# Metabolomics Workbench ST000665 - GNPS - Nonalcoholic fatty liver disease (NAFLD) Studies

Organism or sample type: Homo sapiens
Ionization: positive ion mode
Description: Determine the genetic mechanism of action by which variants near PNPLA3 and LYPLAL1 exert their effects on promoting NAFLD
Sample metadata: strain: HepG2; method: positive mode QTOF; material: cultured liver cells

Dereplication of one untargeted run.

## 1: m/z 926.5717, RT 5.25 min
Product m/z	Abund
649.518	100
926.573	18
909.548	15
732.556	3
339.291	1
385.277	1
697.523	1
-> Fragments are those of a phosphatidylinositol. Mass fits PI 40:7, C49H81O13P, as [M+NH4]+.

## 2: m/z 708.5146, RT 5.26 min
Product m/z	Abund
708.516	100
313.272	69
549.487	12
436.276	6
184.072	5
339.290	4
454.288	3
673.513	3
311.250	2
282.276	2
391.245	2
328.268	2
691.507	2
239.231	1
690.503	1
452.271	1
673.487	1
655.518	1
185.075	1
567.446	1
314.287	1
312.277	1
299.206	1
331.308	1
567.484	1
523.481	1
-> Main product ions: 549.487 C35H65O4+, 339.290 C21H39O3+, 313.272 C19H37O3+. Composition C37H75NO9P+; not identified further. Likely class: Glycerophospholipids. Estimated probability 0.91.

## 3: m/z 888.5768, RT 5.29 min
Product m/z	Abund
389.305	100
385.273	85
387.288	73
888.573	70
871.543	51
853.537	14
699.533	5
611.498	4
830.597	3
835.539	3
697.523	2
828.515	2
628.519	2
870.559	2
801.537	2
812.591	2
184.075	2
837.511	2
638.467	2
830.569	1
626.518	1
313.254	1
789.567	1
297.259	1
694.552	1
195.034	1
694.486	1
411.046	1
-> Fragment formulas: 853.537 C50H78O9P+, 389.305 C25H41O3+, 387.288 C25H39O3+. Composition C50H83NO10P+; not identified further. Likely class: Glycerophospholipids. Estimated probability 0.95.

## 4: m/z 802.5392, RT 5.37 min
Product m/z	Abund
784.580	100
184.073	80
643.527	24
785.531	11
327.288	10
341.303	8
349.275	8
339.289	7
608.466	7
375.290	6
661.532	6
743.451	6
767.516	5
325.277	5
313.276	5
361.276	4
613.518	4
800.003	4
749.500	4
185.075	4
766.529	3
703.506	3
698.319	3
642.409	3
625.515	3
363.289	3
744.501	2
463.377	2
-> Assigned ions: 643.527 C41H71O5+, 184.073 C5H15NO4P+. Level 3: PC 38:8 | C46H76NO8P | [M+H]+.

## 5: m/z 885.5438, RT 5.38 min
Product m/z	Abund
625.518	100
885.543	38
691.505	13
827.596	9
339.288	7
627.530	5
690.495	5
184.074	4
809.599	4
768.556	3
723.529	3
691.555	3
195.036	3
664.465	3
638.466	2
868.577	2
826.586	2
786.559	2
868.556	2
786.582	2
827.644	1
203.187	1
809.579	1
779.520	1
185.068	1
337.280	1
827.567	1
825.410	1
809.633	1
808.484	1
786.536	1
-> Peaks explained: 691.505 C41H72O6P+, 339.288 C21H39O3+. C47H82O13P+; most likely C47H81O13P as [M+H]+. No structure assigned. Likely class: Glycerophospholipids. Estimated probability 0.92.

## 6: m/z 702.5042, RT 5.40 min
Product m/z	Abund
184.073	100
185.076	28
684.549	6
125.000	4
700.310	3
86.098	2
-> Fragments: 184.073 C5H15NO4P+, 125.000 C2H6O4P+. [M+H]+ of PC 30:2, C38H72NO8P (rule-based lipid annotation).

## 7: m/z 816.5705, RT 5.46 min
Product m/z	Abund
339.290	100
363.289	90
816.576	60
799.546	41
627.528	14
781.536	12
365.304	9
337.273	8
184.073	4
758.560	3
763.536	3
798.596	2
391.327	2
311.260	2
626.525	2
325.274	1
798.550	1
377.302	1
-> Assigned ions: 799.546 C44H80O10P+, 363.289 C23H39O3+, 339.290 C21H39O3+. C44H83NO10P+; most likely C44H79O10P as [M+NH4]+. No structure assigned. Likely class: Glycerophospholipids. Estimated probability 0.98.

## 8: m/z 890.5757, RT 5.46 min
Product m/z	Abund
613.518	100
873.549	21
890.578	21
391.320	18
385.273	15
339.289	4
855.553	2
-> Assigned ions: 873.549 C46H82O13P+, 613.518 C40H69O4+, 391.320 C25H43O3+. [M+NH4]+ of PI 37:4, C46H81O13P (rule-based lipid annotation).

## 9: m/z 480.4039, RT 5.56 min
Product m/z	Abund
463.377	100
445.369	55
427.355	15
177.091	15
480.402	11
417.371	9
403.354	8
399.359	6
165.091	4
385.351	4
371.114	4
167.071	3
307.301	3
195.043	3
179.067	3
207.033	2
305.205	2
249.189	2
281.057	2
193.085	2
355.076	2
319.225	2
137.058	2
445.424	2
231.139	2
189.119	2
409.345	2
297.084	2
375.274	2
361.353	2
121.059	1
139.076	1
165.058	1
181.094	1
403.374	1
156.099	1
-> Main product ions: 463.377 C29H51O4+, 445.369 C29H49O3+, 427.355 C29H47O2+, 417.371 C28H49O2+, 177.091 C11H13O2+. Composition C29H54NO4+; not identified further. Estimated probability 1.00.

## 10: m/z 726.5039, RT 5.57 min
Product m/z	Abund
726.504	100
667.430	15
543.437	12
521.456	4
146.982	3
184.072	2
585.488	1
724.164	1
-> Assigned ions: 667.430 C35H65NaO8P+, 543.437 C33H60NaO4+, 146.982 C2H5NaO4P+. Composition C38H74NNaO8P+; not identified further. Likely class: Glycerophospholipids. Estimated probability 0.98.

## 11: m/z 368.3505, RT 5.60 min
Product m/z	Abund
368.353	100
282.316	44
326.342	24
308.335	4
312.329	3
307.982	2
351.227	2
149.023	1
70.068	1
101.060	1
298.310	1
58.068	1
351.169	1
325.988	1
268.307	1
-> Main product ions: 326.342 C21H44NO+, 282.316 C19H40N+. Composition C23H46NO2+; not identified further. Estimated probability 0.98.

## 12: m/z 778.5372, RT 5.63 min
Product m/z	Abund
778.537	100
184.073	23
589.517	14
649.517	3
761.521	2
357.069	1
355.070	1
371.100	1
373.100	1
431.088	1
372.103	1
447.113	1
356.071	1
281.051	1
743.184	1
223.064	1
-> Fragments: 589.517 C38H69O4+, 184.073 C5H15NO4P+. Lipid: PC 36:6 (C44H76NO8P, [M+H]+).
